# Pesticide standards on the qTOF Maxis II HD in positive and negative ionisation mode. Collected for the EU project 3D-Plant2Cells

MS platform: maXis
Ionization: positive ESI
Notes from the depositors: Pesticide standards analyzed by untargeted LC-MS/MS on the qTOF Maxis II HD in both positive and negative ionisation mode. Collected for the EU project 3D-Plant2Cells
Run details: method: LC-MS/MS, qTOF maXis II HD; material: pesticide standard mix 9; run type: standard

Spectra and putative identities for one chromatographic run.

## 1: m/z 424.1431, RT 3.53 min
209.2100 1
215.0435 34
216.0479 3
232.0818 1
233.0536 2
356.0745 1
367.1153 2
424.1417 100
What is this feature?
Unknown.

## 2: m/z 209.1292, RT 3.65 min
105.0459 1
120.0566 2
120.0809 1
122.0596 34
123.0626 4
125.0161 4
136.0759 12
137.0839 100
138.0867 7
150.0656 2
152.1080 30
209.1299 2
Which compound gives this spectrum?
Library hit: Aminocarb; C11H16N2O2; [M+H]+; CN=C(O)Oc1ccc(N(C)C)c(C)c1. Stereochemistry is not determined. Class: Benzene and substituted derivatives.
Peaks: 122.0596 = C7H8NO+ (C4H9NO lost); 136.0759 = C8H10NO+ (C3H7NO lost); 137.0839 = C8H11NO+•; 152.1080 = C9H14NO+ (piece *Oc1ccc(N(C)C)c(C)c1); 209.1299 = precursor

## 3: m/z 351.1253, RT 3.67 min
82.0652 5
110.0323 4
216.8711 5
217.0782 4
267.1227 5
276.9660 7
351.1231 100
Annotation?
No annotation.

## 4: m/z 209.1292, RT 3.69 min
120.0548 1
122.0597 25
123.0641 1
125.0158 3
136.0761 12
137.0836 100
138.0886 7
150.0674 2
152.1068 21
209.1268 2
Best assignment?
Level 2: Aminocarb | C11H16N2O2 | [M+H]+ | CN=C(O)Oc1ccc(N(C)C)c(C)c1 Stereochemistry is not determined.
Peaks: 122.0597 = C7H8NO+ (C4H9NO lost); 136.0761 = C8H10NO+ (C3H7NO lost); 137.0836 = C8H11NO+•; 152.1068 = C9H14NO+ (piece *Oc1ccc(N(C)C)c(C)c1); 209.1268 = precursor

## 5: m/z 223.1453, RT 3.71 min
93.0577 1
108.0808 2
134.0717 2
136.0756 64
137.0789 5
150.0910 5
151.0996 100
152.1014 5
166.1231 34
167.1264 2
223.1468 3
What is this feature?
Level 2: Mexacarbate | C12H18N2O2 | [M+H]+ | CNC(=O)Oc1cc(C)c(N(C)C)c(C)c1.
Peaks: 108.0808 = C7H10N+ (C5H9NO2 lost); 136.0756 = C8H10NO+ (C4H9NO lost); 150.0910 = C9H12NO+ (C3H7NO lost); 151.0996 = C9H13NO+•; 166.1231 = C10H16NO+ (piece *Oc1cc(C)c(N(C)C)c(C)c1); 223.1468 = precursor

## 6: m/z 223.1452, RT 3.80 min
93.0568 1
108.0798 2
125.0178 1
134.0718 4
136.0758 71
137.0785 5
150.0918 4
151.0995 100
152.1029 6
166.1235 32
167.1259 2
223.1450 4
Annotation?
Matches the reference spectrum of Mexacarbate. Formula C12H18N2O2, ion [M+H]+, structure c1(C)cc(OC(=O)NC)cc(C)c1N(C)C. Regioisomers cannot be ruled out by MS2.
Peaks: 136.0758 = C8H10NO+ (C4H9NO lost); 150.0918 = C9H12NO+ (C3H7NO lost); 151.0995 = C9H13NO+•; 166.1235 = C10H16NO+ (piece *Oc1cc(C)c(N(C)C)c(C)c1); 223.1450 = precursor

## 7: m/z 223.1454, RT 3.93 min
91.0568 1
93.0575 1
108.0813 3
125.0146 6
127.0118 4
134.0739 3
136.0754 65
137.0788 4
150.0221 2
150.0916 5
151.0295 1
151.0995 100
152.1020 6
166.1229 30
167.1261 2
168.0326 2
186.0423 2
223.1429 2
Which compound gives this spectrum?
C12H18N2O2, seen as [M+H]+. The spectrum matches Mexacarbate, c1(C)cc(OC(=O)NC)cc(C)c1N(C)C (MSI level 2). Isomers are not excluded.
Peaks: 108.0813 = C7H10N+ (C5H9NO2 lost); 136.0754 = C8H10NO+ (C4H9NO lost); 150.0916 = C9H12NO+ (C3H7NO lost); 151.0995 = C9H13NO+•; 166.1229 = C10H16NO+ (piece *Oc1cc(C)c(N(C)C)c(C)c1); 223.1429 = precursor

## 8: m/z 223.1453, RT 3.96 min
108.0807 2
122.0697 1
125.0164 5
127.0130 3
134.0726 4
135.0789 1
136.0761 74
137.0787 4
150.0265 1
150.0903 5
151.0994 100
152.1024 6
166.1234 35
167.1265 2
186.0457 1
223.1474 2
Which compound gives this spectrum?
[M+H]+, C12H18N2O2, CNC(=O)Oc1cc(C)c(N(C)C)c(C)c1, Mexacarbate [level 2]. (Benzenoids > Benzene and substituted derivatives).
Peaks: 108.0807 = C7H10N+ (C5H9NO2 lost); 136.0761 = C8H10NO+ (C4H9NO lost); 151.0994 = C9H13NO+•; 166.1234 = C10H16NO+ (piece *Oc1cc(C)c(N(C)C)c(C)c1)

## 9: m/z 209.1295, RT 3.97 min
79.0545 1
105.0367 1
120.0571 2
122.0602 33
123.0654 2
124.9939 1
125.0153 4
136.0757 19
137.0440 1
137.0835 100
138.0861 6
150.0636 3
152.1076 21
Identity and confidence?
C11H16N2O2, seen as [M+H]+. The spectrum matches Aminocarb, O(C(O)=NC)c1ccc(N(C)C)c(C)c1 (MSI level 2). Regioisomers cannot be ruled out by MS2. (Benzenoids / Benzene and substituted derivatives).
Peaks: 122.0602 = C7H8NO+ (C4H9NO lost); 136.0757 = C8H10NO+ (C3H7NO lost); 137.0835 = C8H11NO+•; 152.1076 = C9H14NO+ (piece *Oc1ccc(N(C)C)c(C)c1)

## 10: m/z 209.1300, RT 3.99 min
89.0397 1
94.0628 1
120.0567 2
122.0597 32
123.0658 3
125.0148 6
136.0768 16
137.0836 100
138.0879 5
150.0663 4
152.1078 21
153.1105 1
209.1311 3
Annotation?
[M+H]+, C11H16N2O2, CN=C(O)Oc1ccc(N(C)C)c(C)c1, Aminocarb [level 2].
Peaks: 122.0597 = C7H8NO+ (C4H9NO lost); 136.0768 = C8H10NO+ (C3H7NO lost); 137.0836 = C8H11NO+•; 152.1078 = C9H14NO+ (piece *Oc1ccc(N(C)C)c(C)c1); 209.1311 = precursor

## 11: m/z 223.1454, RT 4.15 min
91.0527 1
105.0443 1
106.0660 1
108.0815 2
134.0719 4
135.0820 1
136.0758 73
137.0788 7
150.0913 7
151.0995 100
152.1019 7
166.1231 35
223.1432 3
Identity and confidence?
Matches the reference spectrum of Mexacarbate. Formula C12H18N2O2, ion [M+H]+, structure CNC(=O)Oc1cc(C)c(N(C)C)c(C)c1. Regioisomers cannot be ruled out by MS2.
Peaks: 108.0815 = C7H10N+ (C5H9NO2 lost); 136.0758 = C8H10NO+ (C4H9NO lost); 150.0913 = C9H12NO+ (C3H7NO lost); 151.0995 = C9H13NO+•; 166.1231 = C10H16NO+ (piece *Oc1cc(C)c(N(C)C)c(C)c1); 223.1432 = precursor

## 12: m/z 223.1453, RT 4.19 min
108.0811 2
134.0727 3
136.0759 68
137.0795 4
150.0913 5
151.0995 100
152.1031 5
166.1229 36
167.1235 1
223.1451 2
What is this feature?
Neutral formula C12H18N2O2 ([M+H]+); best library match Mexacarbate, SMILES CNC(=O)Oc1cc(C)c(N(C)C)c(C)c1.
Peaks: 108.0811 = C7H10N+ (C5H9NO2 lost); 136.0759 = C8H10NO+ (C4H9NO lost); 150.0913 = C9H12NO+ (C3H7NO lost); 151.0995 = C9H13NO+•; 166.1229 = C10H16NO+ (piece *Oc1cc(C)c(N(C)C)c(C)c1); 223.1451 = precursor

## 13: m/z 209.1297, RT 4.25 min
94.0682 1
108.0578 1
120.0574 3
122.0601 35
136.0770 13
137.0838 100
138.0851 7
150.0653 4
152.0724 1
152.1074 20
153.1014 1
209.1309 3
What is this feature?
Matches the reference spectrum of Aminocarb. Formula C11H16N2O2, ion [M+H]+, structure CN=C(O)Oc1ccc(N(C)C)c(C)c1.
Peaks: 122.0601 = C7H8NO+ (C4H9NO lost); 136.0770 = C8H10NO+ (C3H7NO lost); 137.0838 = C8H11NO+•; 152.1074 = C9H14NO+ (piece *Oc1ccc(N(C)C)c(C)c1); 209.1309 = precursor

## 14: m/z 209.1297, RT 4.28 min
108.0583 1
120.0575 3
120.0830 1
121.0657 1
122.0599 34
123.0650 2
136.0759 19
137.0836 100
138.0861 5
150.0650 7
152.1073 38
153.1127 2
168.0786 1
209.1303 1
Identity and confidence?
C11H16N2O2, seen as [M+H]+. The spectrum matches Aminocarb, CN=C(O)Oc1ccc(N(C)C)c(C)c1 (MSI level 2). A positional isomer or stereoisomer could give the same spectrum.
Peaks: 121.0657 = C8H9O+ (C3H8N2O lost); 122.0599 = C7H8NO+ (C4H9NO lost); 136.0759 = C8H10NO+ (C3H7NO lost); 137.0836 = C8H11NO+•; 152.1073 = C9H14NO+ (piece *Oc1ccc(N(C)C)c(C)c1); 209.1303 = precursor

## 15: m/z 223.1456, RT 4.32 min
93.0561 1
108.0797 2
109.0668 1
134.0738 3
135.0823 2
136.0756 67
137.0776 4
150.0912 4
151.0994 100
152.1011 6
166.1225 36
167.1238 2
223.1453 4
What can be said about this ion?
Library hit: Mexacarbate; C12H18N2O2; [M+H]+; CNC(=O)Oc1cc(C)c(N(C)C)c(C)c1. Belongs to Benzenoids > Benzene and substituted derivatives.
Peaks: 136.0756 = C8H10NO+ (C4H9NO lost); 150.0912 = C9H12NO+ (C3H7NO lost); 151.0994 = C9H13NO+•; 166.1225 = C10H16NO+ (piece *Oc1cc(C)c(N(C)C)c(C)c1); 223.1453 = precursor

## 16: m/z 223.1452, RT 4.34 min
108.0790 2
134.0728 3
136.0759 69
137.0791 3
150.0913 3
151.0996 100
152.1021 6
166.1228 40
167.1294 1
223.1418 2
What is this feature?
Putatively Mexacarbate (C12H18N2O2, [M+H]+): CNC(=O)Oc1cc(C)c(N(C)C)c(C)c1.
Peaks: 136.0759 = C8H10NO+ (C4H9NO lost); 150.0913 = C9H12NO+ (C3H7NO lost); 151.0996 = C9H13NO+•; 166.1228 = C10H16NO+ (piece *Oc1cc(C)c(N(C)C)c(C)c1)

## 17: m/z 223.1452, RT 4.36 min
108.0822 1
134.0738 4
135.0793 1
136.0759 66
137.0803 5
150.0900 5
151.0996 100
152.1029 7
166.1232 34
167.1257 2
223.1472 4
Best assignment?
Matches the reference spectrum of Mexacarbate. Formula C12H18N2O2, ion [M+H]+, structure CN(C)c1c(C)cc(OC(=O)NC)cc1C. A positional isomer or stereoisomer could give the same spectrum. Belongs to Benzenoids / Benzene and substituted derivatives.
Peaks: 136.0759 = C8H10NO+ (C4H9NO lost); 151.0996 = C9H13NO+•; 166.1232 = C10H16NO+ (piece *Oc1cc(C)c(N(C)C)c(C)c1); 223.1472 = precursor

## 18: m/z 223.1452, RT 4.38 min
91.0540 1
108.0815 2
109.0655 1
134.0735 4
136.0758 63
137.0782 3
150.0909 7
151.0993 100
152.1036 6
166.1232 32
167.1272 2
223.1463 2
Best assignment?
[M+H]+ of Mexacarbate (C12H18N2O2); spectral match. CNC(=O)Oc1cc(C)c(N(C)C)c(C)c1.
Peaks: 108.0815 = C7H10N+ (C5H9NO2 lost); 136.0758 = C8H10NO+ (C4H9NO lost); 150.0909 = C9H12NO+ (C3H7NO lost); 151.0993 = C9H13NO+•; 166.1232 = C10H16NO+ (piece *Oc1cc(C)c(N(C)C)c(C)c1); 223.1463 = precursor

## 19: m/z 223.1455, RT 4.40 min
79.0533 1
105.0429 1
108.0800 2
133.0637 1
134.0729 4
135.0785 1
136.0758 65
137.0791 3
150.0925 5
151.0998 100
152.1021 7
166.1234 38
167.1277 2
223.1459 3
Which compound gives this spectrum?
Level 2: Mexacarbate | C12H18N2O2 | [M+H]+ | CNC(=O)Oc1cc(C)c(N(C)C)c(C)c1 Regioisomers cannot be ruled out by MS2.
Peaks: 136.0758 = C8H10NO+ (C4H9NO lost); 150.0925 = C9H12NO+ (C3H7NO lost); 151.0998 = C9H13NO+•; 166.1234 = C10H16NO+ (piece *Oc1cc(C)c(N(C)C)c(C)c1); 223.1459 = precursor

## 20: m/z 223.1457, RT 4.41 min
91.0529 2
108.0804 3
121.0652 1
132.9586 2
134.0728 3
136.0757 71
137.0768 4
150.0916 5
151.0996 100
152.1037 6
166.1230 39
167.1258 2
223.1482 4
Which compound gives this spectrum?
Neutral formula C12H18N2O2 ([M+H]+); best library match Mexacarbate, SMILES CNC(=O)Oc1cc(C)c(N(C)C)c(C)c1.
Peaks: 108.0804 = C7H10N+ (C5H9NO2 lost); 136.0757 = C8H10NO+ (C4H9NO lost); 150.0916 = C9H12NO+ (C3H7NO lost); 151.0996 = C9H13NO+•; 166.1230 = C10H16NO+ (piece *Oc1cc(C)c(N(C)C)c(C)c1)

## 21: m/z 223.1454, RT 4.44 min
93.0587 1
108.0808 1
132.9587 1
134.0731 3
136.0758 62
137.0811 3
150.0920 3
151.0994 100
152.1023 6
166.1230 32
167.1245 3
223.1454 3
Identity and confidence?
Level 2: Mexacarbate | C12H18N2O2 | [M+H]+ | CNC(=O)Oc1cc(C)c(N(C)C)c(C)c1 Regioisomers cannot be ruled out by MS2.
Peaks: 108.0808 = C7H10N+ (C5H9NO2 lost); 136.0758 = C8H10NO+ (C4H9NO lost); 150.0920 = C9H12NO+ (C3H7NO lost); 151.0994 = C9H13NO+•; 166.1230 = C10H16NO+ (piece *Oc1cc(C)c(N(C)C)c(C)c1); 223.1454 = precursor

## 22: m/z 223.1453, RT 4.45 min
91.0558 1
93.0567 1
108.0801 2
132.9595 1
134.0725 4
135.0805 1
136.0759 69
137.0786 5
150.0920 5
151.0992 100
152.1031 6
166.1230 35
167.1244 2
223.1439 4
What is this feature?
[M+H]+ of Mexacarbate (C12H18N2O2); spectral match. CNC(=O)Oc1cc(C)c(N(C)C)c(C)c1. Belongs to Benzene and substituted derivatives.
Peaks: 108.0801 = C7H10N+ (C5H9NO2 lost); 135.0805 = C9H11O+ (C3H8N2O lost); 136.0759 = C8H10NO+ (C4H9NO lost); 150.0920 = C9H12NO+ (C3H7NO lost); 151.0992 = C9H13NO+•; 166.1230 = C10H16NO+ (piece *Oc1cc(C)c(N(C)C)c(C)c1); 223.1439 = precursor

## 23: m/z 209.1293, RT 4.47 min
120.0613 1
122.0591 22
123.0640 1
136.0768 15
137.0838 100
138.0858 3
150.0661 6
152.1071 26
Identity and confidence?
Putatively Aminocarb (C11H16N2O2, [M+H]+): CN=C(O)Oc1ccc(N(C)C)c(C)c1 A positional isomer or stereoisomer could give the same spectrum. Class: Benzene and substituted derivatives.
Peaks: 136.0768 = C8H10NO+ (C3H7NO lost); 137.0838 = C8H11NO+•; 152.1071 = C9H14NO+ (piece *Oc1ccc(N(C)C)c(C)c1)

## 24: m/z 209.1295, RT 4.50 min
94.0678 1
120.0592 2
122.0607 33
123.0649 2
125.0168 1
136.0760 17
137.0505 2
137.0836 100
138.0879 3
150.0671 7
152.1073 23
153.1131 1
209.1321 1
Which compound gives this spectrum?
Aminocarb, C11H16N2O2, [M+H]+, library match (level 2). SMILES CN=C(O)Oc1ccc(N(C)C)c(C)c1 Stereochemistry is not determined. Compound class: Benzene and substituted derivatives.
Peaks: 122.0607 = C7H8NO+ (C4H9NO lost); 136.0760 = C8H10NO+ (C3H7NO lost); 137.0836 = C8H11NO+•; 152.1073 = C9H14NO+ (piece *Oc1ccc(N(C)C)c(C)c1)

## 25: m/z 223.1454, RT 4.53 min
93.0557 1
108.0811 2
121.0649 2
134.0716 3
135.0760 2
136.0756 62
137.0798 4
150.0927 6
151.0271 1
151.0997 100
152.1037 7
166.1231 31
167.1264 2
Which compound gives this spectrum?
Level 2: Mexacarbate | C12H18N2O2 | [M+H]+ | c1(C)cc(OC(=O)NC)cc(C)c1N(C)C.
Peaks: 108.0811 = C7H10N+ (C5H9NO2 lost); 136.0756 = C8H10NO+ (C4H9NO lost); 151.0997 = C9H13NO+•; 166.1231 = C10H16NO+ (piece *Oc1cc(C)c(N(C)C)c(C)c1)
